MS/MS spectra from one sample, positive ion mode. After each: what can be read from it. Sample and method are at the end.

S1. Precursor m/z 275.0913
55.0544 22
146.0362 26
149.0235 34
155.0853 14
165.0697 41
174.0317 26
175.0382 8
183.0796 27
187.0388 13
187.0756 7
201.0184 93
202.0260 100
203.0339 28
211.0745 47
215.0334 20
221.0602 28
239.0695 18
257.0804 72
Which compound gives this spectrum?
C15H15O5+; most likely C15H14O5 as [M+H]+. No structure assigned. Retention 209 s.
Annotated peaks: 55.0544 C4H7+; 146.0362 C9H6O2+•; 149.0235 C8H5O3+; 155.0853 C12H11+; 165.0697 C13H9+; 174.0317 C10H6O3+•; 175.0382 C10H7O3+; 183.0796 C13H11O+; 187.0388 C11H7O3+; 187.0756 C12H11O2+; 202.0260 C11H6O4+•; 203.0339 C11H7O4+; 211.0745 C14H11O2+; 215.0334 C12H7O4+; 221.0602 C15H9O2+; 239.0695 C15H11O3+; 257.0804 C15H13O4+

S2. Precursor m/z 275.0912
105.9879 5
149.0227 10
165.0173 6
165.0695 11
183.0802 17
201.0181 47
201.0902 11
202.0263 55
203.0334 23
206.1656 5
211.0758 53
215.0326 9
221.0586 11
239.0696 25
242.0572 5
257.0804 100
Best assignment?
C15H15O5+; most likely C15H14O5 as [M+H]+. No structure assigned. Retention 228 s.
Annotated peaks: 149.0227 C8H5O3+; 165.0173 C8H5O4+; 165.0695 C13H9+; 183.0802 C13H11O+; 201.0902 C13H13O2+; 202.0263 C11H6O4+•; 203.0334 C11H7O4+; 211.0758 C14H11O2+; 221.0586 C15H9O2+; 239.0696 C15H11O3+; 257.0804 C15H13O4+

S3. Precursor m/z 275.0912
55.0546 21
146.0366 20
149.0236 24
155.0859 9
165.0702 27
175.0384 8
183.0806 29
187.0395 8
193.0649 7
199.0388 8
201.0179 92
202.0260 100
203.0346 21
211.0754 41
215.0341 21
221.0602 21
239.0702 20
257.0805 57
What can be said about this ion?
C15H15O5+; most likely C15H14O5 as [M+H]+. No structure assigned. Retention 217 s.
Annotated peaks: 55.0546 C4H7+; 146.0366 C9H6O2+•; 149.0236 C8H5O3+; 155.0859 C12H11+; 165.0702 C13H9+; 175.0384 C10H7O3+; 183.0806 C13H11O+; 187.0395 C11H7O3+; 193.0649 C14H9O+; 199.0388 C12H7O3+; 202.0260 C11H6O4+•; 203.0346 C11H7O4+; 211.0754 C14H11O2+; 215.0341 C12H7O4+; 221.0602 C15H9O2+; 239.0702 C15H11O3+; 257.0805 C15H13O4+

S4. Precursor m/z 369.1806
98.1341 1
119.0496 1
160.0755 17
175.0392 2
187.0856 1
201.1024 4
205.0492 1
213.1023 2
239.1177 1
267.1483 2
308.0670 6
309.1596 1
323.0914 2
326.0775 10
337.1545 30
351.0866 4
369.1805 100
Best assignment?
Mitraphylline, COC(=O)C1=COC(C)C2CN3CCC4(C(=O)Nc5ccccc54)C3CC12 or a close isomer (C21H24N2O4, [M+H]+). Retention 229 s.
Possible structures for C21H24N2O4 [M+H]+ (probability): Mitraphylline, COC(=O)C1=COC(C)C2CN3CCC4(C(=O)Nc5ccccc54)C3CC12: 24%; COC(=O)C1=COC(C)C2CN3CCC4(Nc5ccccc5C4=O)C3CC12: 6%; CCC1=CN2CCC3(C(=O)Nc4ccccc43)C2CC1C(=CO)C(=O)OC (in silico): 3%; something else: 67%
Annotated peaks: 160.0755 C10H10NO+; 175.0392 C10H7O3+; 201.1024 C12H13N2O+; 213.1023 C13H13N2O+; 267.1483 C17H19N2O+; 337.1545 C20H21N2O3+; 369.1805 C21H25N2O4+ precursor

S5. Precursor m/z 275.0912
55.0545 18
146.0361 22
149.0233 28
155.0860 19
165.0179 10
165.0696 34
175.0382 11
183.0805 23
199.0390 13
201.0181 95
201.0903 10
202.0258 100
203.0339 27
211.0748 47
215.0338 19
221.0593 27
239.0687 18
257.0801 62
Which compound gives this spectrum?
C15H15O5+; most likely C15H14O5 as [M+H]+. No structure assigned. Retention 204 s.
Annotated peaks: 55.0545 C4H7+; 146.0361 C9H6O2+•; 149.0233 C8H5O3+; 155.0860 C12H11+; 165.0179 C8H5O4+; 165.0696 C13H9+; 175.0382 C10H7O3+; 183.0805 C13H11O+; 199.0390 C12H7O3+; 201.0903 C13H13O2+; 202.0258 C11H6O4+•; 203.0339 C11H7O4+; 211.0748 C14H11O2+; 215.0338 C12H7O4+; 221.0593 C15H9O2+; 257.0801 C15H13O4+

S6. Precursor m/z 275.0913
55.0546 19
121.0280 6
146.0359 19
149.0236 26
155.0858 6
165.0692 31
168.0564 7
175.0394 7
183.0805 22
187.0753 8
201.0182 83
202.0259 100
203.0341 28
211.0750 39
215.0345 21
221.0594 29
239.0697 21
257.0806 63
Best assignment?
C15H15O5+; most likely C15H14O5 as [M+H]+. No structure assigned. Retention 216 s.
Annotated peaks: 55.0546 C4H7+; 121.0280 C7H5O2+; 146.0359 C9H6O2+•; 149.0236 C8H5O3+; 155.0858 C12H11+; 165.0692 C13H9+; 175.0394 C10H7O3+; 183.0805 C13H11O+; 187.0753 C12H11O2+; 202.0259 C11H6O4+•; 203.0341 C11H7O4+; 211.0750 C14H11O2+; 215.0345 C12H7O4+; 221.0594 C15H9O2+; 239.0697 C15H11O3+; 257.0806 C15H13O4+

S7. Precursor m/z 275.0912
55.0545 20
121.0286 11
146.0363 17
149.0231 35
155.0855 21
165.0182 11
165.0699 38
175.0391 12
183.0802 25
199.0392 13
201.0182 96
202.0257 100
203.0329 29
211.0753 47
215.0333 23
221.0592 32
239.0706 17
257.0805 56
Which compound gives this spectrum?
C15H15O5+; most likely C15H14O5 as [M+H]+. No structure assigned. Retention 206 s.
Annotated peaks: 55.0545 C4H7+; 121.0286 C7H5O2+; 146.0363 C9H6O2+•; 149.0231 C8H5O3+; 155.0855 C12H11+; 165.0182 C8H5O4+; 165.0699 C13H9+; 175.0391 C10H7O3+; 183.0802 C13H11O+; 199.0392 C12H7O3+; 202.0257 C11H6O4+•; 203.0329 C11H7O4+; 211.0753 C14H11O2+; 215.0333 C12H7O4+; 221.0592 C15H9O2+; 239.0706 C15H11O3+; 257.0805 C15H13O4+

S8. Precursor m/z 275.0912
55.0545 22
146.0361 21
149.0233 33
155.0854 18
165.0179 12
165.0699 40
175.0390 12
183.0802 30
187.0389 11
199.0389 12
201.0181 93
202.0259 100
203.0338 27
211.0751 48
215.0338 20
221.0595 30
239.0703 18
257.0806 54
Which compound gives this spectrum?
C15H15O5+; most likely C15H14O5 as [M+H]+. No structure assigned. Retention 194 s.
Annotated peaks: 55.0545 C4H7+; 146.0361 C9H6O2+•; 149.0233 C8H5O3+; 155.0854 C12H11+; 165.0179 C8H5O4+; 165.0699 C13H9+; 175.0390 C10H7O3+; 183.0802 C13H11O+; 187.0389 C11H7O3+; 199.0389 C12H7O3+; 202.0259 C11H6O4+•; 203.0338 C11H7O4+; 211.0751 C14H11O2+; 215.0338 C12H7O4+; 221.0595 C15H9O2+; 239.0703 C15H11O3+; 257.0806 C15H13O4+

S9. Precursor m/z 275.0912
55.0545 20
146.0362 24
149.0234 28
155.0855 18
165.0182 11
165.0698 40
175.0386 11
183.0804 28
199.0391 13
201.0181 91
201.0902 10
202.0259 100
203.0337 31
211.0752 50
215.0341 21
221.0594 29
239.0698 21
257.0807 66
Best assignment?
C15H15O5+; most likely C15H14O5 as [M+H]+. No structure assigned. Retention 193 s.
Annotated peaks: 55.0545 C4H7+; 146.0362 C9H6O2+•; 149.0234 C8H5O3+; 155.0855 C12H11+; 165.0182 C8H5O4+; 165.0698 C13H9+; 175.0386 C10H7O3+; 183.0804 C13H11O+; 199.0391 C12H7O3+; 201.0902 C13H13O2+; 202.0259 C11H6O4+•; 203.0337 C11H7O4+; 211.0752 C14H11O2+; 215.0341 C12H7O4+; 221.0594 C15H9O2+; 239.0698 C15H11O3+; 257.0807 C15H13O4+

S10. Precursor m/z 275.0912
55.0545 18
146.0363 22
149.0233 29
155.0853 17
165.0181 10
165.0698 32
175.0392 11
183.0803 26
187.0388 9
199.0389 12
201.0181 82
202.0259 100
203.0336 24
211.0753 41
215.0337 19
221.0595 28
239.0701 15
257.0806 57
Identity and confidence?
C15H15O5+; most likely C15H14O5 as [M+H]+. No structure assigned. Retention 192 s.
Annotated peaks: 55.0545 C4H7+; 146.0363 C9H6O2+•; 149.0233 C8H5O3+; 155.0853 C12H11+; 165.0181 C8H5O4+; 165.0698 C13H9+; 175.0392 C10H7O3+; 183.0803 C13H11O+; 187.0388 C11H7O3+; 199.0389 C12H7O3+; 202.0259 C11H6O4+•; 203.0336 C11H7O4+; 211.0753 C14H11O2+; 215.0337 C12H7O4+; 221.0595 C15H9O2+; 239.0701 C15H11O3+; 257.0806 C15H13O4+

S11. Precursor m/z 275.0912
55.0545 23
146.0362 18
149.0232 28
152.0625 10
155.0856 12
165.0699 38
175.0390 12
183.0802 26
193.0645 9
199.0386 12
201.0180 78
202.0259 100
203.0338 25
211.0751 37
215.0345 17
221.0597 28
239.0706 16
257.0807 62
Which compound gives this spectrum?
C15H15O5+; most likely C15H14O5 as [M+H]+. No structure assigned. Retention 203 s.
Annotated peaks: 55.0545 C4H7+; 146.0362 C9H6O2+•; 149.0232 C8H5O3+; 155.0856 C12H11+; 165.0699 C13H9+; 175.0390 C10H7O3+; 183.0802 C13H11O+; 193.0645 C14H9O+; 199.0386 C12H7O3+; 202.0259 C11H6O4+•; 203.0338 C11H7O4+; 211.0751 C14H11O2+; 215.0345 C12H7O4+; 221.0597 C15H9O2+; 239.0706 C15H11O3+; 257.0807 C15H13O4+

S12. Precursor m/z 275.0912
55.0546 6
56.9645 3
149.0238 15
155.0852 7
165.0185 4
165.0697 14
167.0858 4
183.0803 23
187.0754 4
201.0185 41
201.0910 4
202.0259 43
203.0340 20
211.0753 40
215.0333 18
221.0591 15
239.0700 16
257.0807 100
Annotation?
C15H15O5+; most likely C15H14O5 as [M+H]+. No structure assigned. Retention 225 s.
Annotated peaks: 55.0546 C4H7+; 149.0238 C8H5O3+; 155.0852 C12H11+; 165.0697 C13H9+; 183.0803 C13H11O+; 187.0754 C12H11O2+; 201.0910 C13H13O2+; 202.0259 C11H6O4+•; 203.0340 C11H7O4+; 211.0753 C14H11O2+; 215.0333 C12H7O4+; 221.0591 C15H9O2+; 239.0700 C15H11O3+; 257.0807 C15H13O4+

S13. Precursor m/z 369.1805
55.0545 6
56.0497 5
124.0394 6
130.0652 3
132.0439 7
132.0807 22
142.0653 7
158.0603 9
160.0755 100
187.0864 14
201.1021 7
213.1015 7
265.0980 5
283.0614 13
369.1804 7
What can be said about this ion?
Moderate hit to Mitraphylline, COC(=O)C1=COC(C)C2CN3CCC4(C(=O)Nc5ccccc54)C3CC12; C21H24N2O4 as [M+H]+. The formula is firmer than the structure. Compound class: Organoheterocyclic compounds > Indolizidines. Retention 228 s.
Annotated peaks: 55.0545 C4H7+; 124.0394 C6H6NO2+; 130.0652 C9H8N+; 132.0439 C8H6NO+; 132.0807 C9H10N+; 142.0653 C10H8N+; 158.0603 C10H8NO+; 160.0755 C10H10NO+; 187.0864 C11H11N2O+; 201.1021 C12H13N2O+; 213.1015 C13H13N2O+; 369.1804 C21H25N2O4+ precursor

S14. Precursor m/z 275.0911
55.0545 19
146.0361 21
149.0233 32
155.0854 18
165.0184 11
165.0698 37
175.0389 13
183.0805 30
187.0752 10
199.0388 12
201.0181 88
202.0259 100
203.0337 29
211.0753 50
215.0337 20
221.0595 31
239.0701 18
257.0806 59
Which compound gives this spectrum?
C15H15O5+; most likely C15H14O5 as [M+H]+. No structure assigned. Retention 189 s.
Annotated peaks: 55.0545 C4H7+; 146.0361 C9H6O2+•; 149.0233 C8H5O3+; 155.0854 C12H11+; 165.0184 C8H5O4+; 165.0698 C13H9+; 175.0389 C10H7O3+; 183.0805 C13H11O+; 187.0752 C12H11O2+; 199.0388 C12H7O3+; 202.0259 C11H6O4+•; 203.0337 C11H7O4+; 211.0753 C14H11O2+; 215.0337 C12H7O4+; 221.0595 C15H9O2+; 239.0701 C15H11O3+; 257.0806 C15H13O4+

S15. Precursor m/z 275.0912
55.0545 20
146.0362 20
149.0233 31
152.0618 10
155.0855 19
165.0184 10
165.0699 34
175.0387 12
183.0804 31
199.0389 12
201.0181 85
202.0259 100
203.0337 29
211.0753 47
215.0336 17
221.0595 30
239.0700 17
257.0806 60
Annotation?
C15H15O5+; most likely C15H14O5 as [M+H]+. No structure assigned. Retention 190 s.
Annotated peaks: 55.0545 C4H7+; 146.0362 C9H6O2+•; 149.0233 C8H5O3+; 155.0855 C12H11+; 165.0184 C8H5O4+; 165.0699 C13H9+; 175.0387 C10H7O3+; 183.0804 C13H11O+; 199.0389 C12H7O3+; 202.0259 C11H6O4+•; 203.0337 C11H7O4+; 211.0753 C14H11O2+; 215.0336 C12H7O4+; 221.0595 C15H9O2+; 239.0700 C15H11O3+; 257.0806 C15H13O4+

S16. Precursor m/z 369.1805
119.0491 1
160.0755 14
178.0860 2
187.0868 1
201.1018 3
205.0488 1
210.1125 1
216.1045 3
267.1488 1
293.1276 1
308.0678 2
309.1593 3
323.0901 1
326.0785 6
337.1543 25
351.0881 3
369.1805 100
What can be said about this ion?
Tentative: Mitraphylline (C21H24N2O4, [M+H]+), COC(=O)C1=COC(C)C2CN3CCC4(C(=O)Nc5ccccc54)C3CC12, or a close isomer. Belongs to Organoheterocyclic compounds / Indolizidines. Retention 230 s.
Annotated peaks: 160.0755 C10H10NO+; 178.0860 C10H12NO2+; 201.1018 C12H13N2O+; 210.1125 C11H16NO3+; 309.1593 C19H21N2O2+; 337.1543 C20H21N2O3+; 369.1805 C21H25N2O4+ precursor

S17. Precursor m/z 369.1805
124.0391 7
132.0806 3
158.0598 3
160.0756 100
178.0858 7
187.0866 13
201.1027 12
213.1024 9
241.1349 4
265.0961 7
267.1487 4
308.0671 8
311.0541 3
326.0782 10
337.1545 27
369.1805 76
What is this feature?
C21H24N2O4, [M+H]+: Mitraphylline or an isomer (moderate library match). COC(=O)C1=COC(C)C2CN3CCC4(C(=O)Nc5ccccc54)C3CC12. (Indolizidines). Retention 229 s.
Annotated peaks: 124.0391 C6H6NO2+; 132.0806 C9H10N+; 158.0598 C10H8NO+; 160.0756 C10H10NO+; 178.0858 C10H12NO2+; 187.0866 C11H11N2O+; 201.1027 C12H13N2O+; 213.1024 C13H13N2O+; 265.0961 C16H13N2O2+; 267.1487 C17H19N2O+; 337.1545 C20H21N2O3+; 369.1805 C21H25N2O4+ precursor

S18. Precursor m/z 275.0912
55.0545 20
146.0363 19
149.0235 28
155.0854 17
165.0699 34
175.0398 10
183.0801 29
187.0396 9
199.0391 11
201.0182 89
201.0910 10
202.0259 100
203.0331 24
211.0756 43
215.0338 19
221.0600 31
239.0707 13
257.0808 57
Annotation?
C15H15O5+; most likely C15H14O5 as [M+H]+. No structure assigned. Retention 202 s.
Annotated peaks: 55.0545 C4H7+; 146.0363 C9H6O2+•; 149.0235 C8H5O3+; 155.0854 C12H11+; 165.0699 C13H9+; 175.0398 C10H7O3+; 183.0801 C13H11O+; 187.0396 C11H7O3+; 199.0391 C12H7O3+; 201.0910 C13H13O2+; 202.0259 C11H6O4+•; 203.0331 C11H7O4+; 211.0756 C14H11O2+; 215.0338 C12H7O4+; 221.0600 C15H9O2+; 239.0707 C15H11O3+; 257.0808 C15H13O4+

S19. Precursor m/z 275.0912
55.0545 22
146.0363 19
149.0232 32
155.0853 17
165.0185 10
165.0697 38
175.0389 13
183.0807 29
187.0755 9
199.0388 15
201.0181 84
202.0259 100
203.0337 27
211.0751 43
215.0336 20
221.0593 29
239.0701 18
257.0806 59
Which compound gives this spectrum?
C15H15O5+; most likely C15H14O5 as [M+H]+. No structure assigned. Retention 196 s.
Annotated peaks: 55.0545 C4H7+; 146.0363 C9H6O2+•; 149.0232 C8H5O3+; 155.0853 C12H11+; 165.0185 C8H5O4+; 165.0697 C13H9+; 175.0389 C10H7O3+; 183.0807 C13H11O+; 187.0755 C12H11O2+; 199.0388 C12H7O3+; 202.0259 C11H6O4+•; 203.0337 C11H7O4+; 211.0751 C14H11O2+; 215.0336 C12H7O4+; 221.0593 C15H9O2+; 239.0701 C15H11O3+; 257.0806 C15H13O4+

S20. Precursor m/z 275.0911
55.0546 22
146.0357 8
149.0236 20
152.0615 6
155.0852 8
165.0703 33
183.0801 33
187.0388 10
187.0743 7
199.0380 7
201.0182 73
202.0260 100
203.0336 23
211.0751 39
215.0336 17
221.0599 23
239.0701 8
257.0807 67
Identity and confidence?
C15H15O5+; most likely C15H14O5 as [M+H]+. No structure assigned. Retention 219 s.
Annotated peaks: 55.0546 C4H7+; 149.0236 C8H5O3+; 155.0852 C12H11+; 165.0703 C13H9+; 183.0801 C13H11O+; 187.0388 C11H7O3+; 187.0743 C12H11O2+; 199.0380 C12H7O3+; 202.0260 C11H6O4+•; 203.0336 C11H7O4+; 211.0751 C14H11O2+; 215.0336 C12H7O4+; 221.0599 C15H9O2+; 239.0701 C15H11O3+; 257.0807 C15H13O4+

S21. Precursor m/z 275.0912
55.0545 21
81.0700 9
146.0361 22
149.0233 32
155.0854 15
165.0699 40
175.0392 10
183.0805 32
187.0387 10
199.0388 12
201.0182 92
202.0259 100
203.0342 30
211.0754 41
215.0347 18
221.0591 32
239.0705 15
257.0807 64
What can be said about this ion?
C15H15O5+; most likely C15H14O5 as [M+H]+. No structure assigned. Retention 200 s.
Annotated peaks: 55.0545 C4H7+; 81.0700 C6H9+; 146.0361 C9H6O2+•; 149.0233 C8H5O3+; 155.0854 C12H11+; 165.0699 C13H9+; 175.0392 C10H7O3+; 183.0805 C13H11O+; 187.0387 C11H7O3+; 199.0388 C12H7O3+; 202.0259 C11H6O4+•; 203.0342 C11H7O4+; 211.0754 C14H11O2+; 215.0347 C12H7O4+; 221.0591 C15H9O2+; 239.0705 C15H11O3+; 257.0807 C15H13O4+

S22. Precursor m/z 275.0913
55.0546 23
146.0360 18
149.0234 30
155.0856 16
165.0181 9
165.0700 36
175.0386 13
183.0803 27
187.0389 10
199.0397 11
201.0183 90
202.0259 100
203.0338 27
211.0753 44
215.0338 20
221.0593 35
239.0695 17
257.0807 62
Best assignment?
C15H15O5+; most likely C15H14O5 as [M+H]+. No structure assigned. Retention 197 s.
Annotated peaks: 55.0546 C4H7+; 146.0360 C9H6O2+•; 149.0234 C8H5O3+; 155.0856 C12H11+; 165.0181 C8H5O4+; 165.0700 C13H9+; 175.0386 C10H7O3+; 183.0803 C13H11O+; 187.0389 C11H7O3+; 199.0397 C12H7O3+; 202.0259 C11H6O4+•; 203.0338 C11H7O4+; 211.0753 C14H11O2+; 215.0338 C12H7O4+; 221.0593 C15H9O2+; 239.0695 C15H11O3+; 257.0807 C15H13O4+

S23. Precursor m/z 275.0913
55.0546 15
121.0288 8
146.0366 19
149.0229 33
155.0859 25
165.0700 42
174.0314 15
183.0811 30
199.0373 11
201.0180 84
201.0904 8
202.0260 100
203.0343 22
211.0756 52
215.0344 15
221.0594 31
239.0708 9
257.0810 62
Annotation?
C15H15O5+; most likely C15H14O5 as [M+H]+. No structure assigned. Retention 212 s.
Annotated peaks: 55.0546 C4H7+; 121.0288 C7H5O2+; 146.0366 C9H6O2+•; 149.0229 C8H5O3+; 155.0859 C12H11+; 165.0700 C13H9+; 174.0314 C10H6O3+•; 183.0811 C13H11O+; 201.0904 C13H13O2+; 202.0260 C11H6O4+•; 203.0343 C11H7O4+; 211.0756 C14H11O2+; 215.0344 C12H7O4+; 221.0594 C15H9O2+; 239.0708 C15H11O3+; 257.0810 C15H13O4+

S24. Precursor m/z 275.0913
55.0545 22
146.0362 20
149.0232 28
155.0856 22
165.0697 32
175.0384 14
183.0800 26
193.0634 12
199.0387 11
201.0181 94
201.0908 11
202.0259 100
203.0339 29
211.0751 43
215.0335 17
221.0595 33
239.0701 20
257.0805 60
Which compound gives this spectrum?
C15H15O5+; most likely C15H14O5 as [M+H]+. No structure assigned. Retention 199 s.
Annotated peaks: 55.0545 C4H7+; 146.0362 C9H6O2+•; 149.0232 C8H5O3+; 155.0856 C12H11+; 165.0697 C13H9+; 175.0384 C10H7O3+; 183.0800 C13H11O+; 199.0387 C12H7O3+; 201.0908 C13H13O2+; 202.0259 C11H6O4+•; 203.0339 C11H7O4+; 211.0751 C14H11O2+; 215.0335 C12H7O4+; 221.0595 C15H9O2+; 239.0701 C15H11O3+; 257.0805 C15H13O4+

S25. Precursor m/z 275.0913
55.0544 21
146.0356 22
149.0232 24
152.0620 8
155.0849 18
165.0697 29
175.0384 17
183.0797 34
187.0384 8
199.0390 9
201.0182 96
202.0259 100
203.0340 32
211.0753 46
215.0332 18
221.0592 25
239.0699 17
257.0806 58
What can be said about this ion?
C15H15O5+; most likely C15H14O5 as [M+H]+. No structure assigned. Retention 213 s.
Annotated peaks: 55.0544 C4H7+; 146.0356 C9H6O2+•; 149.0232 C8H5O3+; 155.0849 C12H11+; 165.0697 C13H9+; 175.0384 C10H7O3+; 183.0797 C13H11O+; 187.0384 C11H7O3+; 199.0390 C12H7O3+; 202.0259 C11H6O4+•; 203.0340 C11H7O4+; 211.0753 C14H11O2+; 215.0332 C12H7O4+; 221.0592 C15H9O2+; 239.0699 C15H11O3+; 257.0806 C15H13O4+

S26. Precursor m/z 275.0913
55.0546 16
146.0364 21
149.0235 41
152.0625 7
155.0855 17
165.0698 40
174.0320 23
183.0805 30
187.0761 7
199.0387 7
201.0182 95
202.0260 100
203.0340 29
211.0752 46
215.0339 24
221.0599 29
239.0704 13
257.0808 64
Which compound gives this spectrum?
C15H15O5+; most likely C15H14O5 as [M+H]+. No structure assigned. Retention 210 s.
Annotated peaks: 55.0546 C4H7+; 146.0364 C9H6O2+•; 149.0235 C8H5O3+; 155.0855 C12H11+; 165.0698 C13H9+; 174.0320 C10H6O3+•; 183.0805 C13H11O+; 187.0761 C12H11O2+; 199.0387 C12H7O3+; 202.0260 C11H6O4+•; 203.0340 C11H7O4+; 211.0752 C14H11O2+; 215.0339 C12H7O4+; 221.0599 C15H9O2+; 239.0704 C15H11O3+; 257.0808 C15H13O4+

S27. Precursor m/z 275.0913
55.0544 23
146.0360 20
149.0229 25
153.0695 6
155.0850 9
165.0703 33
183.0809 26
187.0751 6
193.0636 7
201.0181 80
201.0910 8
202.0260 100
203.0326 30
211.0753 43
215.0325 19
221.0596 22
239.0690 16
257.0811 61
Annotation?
C15H15O5+; most likely C15H14O5 as [M+H]+. No structure assigned. Retention 214 s.
Annotated peaks: 55.0544 C4H7+; 146.0360 C9H6O2+•; 149.0229 C8H5O3+; 153.0695 C12H9+; 155.0850 C12H11+; 165.0703 C13H9+; 183.0809 C13H11O+; 187.0751 C12H11O2+; 201.0910 C13H13O2+; 202.0260 C11H6O4+•; 211.0753 C14H11O2+; 221.0596 C15H9O2+; 257.0811 C15H13O4+

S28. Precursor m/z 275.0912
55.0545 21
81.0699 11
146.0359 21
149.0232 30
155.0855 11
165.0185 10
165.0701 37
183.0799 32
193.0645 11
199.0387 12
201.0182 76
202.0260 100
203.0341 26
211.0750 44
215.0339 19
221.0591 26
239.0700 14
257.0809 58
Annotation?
C15H15O5+; most likely C15H14O5 as [M+H]+. No structure assigned. Retention 207 s.
Annotated peaks: 55.0545 C4H7+; 81.0699 C6H9+; 146.0359 C9H6O2+•; 149.0232 C8H5O3+; 155.0855 C12H11+; 165.0185 C8H5O4+; 165.0701 C13H9+; 183.0799 C13H11O+; 193.0645 C14H9O+; 199.0387 C12H7O3+; 202.0260 C11H6O4+•; 203.0341 C11H7O4+; 211.0750 C14H11O2+; 215.0339 C12H7O4+; 221.0591 C15H9O2+; 239.0700 C15H11O3+; 257.0809 C15H13O4+

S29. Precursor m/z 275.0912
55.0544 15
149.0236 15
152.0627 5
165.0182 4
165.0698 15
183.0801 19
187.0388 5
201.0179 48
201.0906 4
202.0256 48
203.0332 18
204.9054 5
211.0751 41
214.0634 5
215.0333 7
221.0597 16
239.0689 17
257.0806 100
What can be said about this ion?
C15H15O5+; most likely C15H14O5 as [M+H]+. No structure assigned. Retention 226 s.
Annotated peaks: 55.0544 C4H7+; 149.0236 C8H5O3+; 165.0698 C13H9+; 183.0801 C13H11O+; 187.0388 C11H7O3+; 201.0906 C13H13O2+; 202.0256 C11H6O4+•; 203.0332 C11H7O4+; 211.0751 C14H11O2+; 215.0333 C12H7O4+; 221.0597 C15H9O2+; 257.0806 C15H13O4+

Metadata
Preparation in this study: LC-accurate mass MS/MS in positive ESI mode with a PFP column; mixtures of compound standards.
Sample metadata: method: positive ESI, PFP column; run type: standard; material: mixture of reference compounds (metabolites and exposome chemicals)
Study: 2022 CASMI Contest - Raw Data
Repository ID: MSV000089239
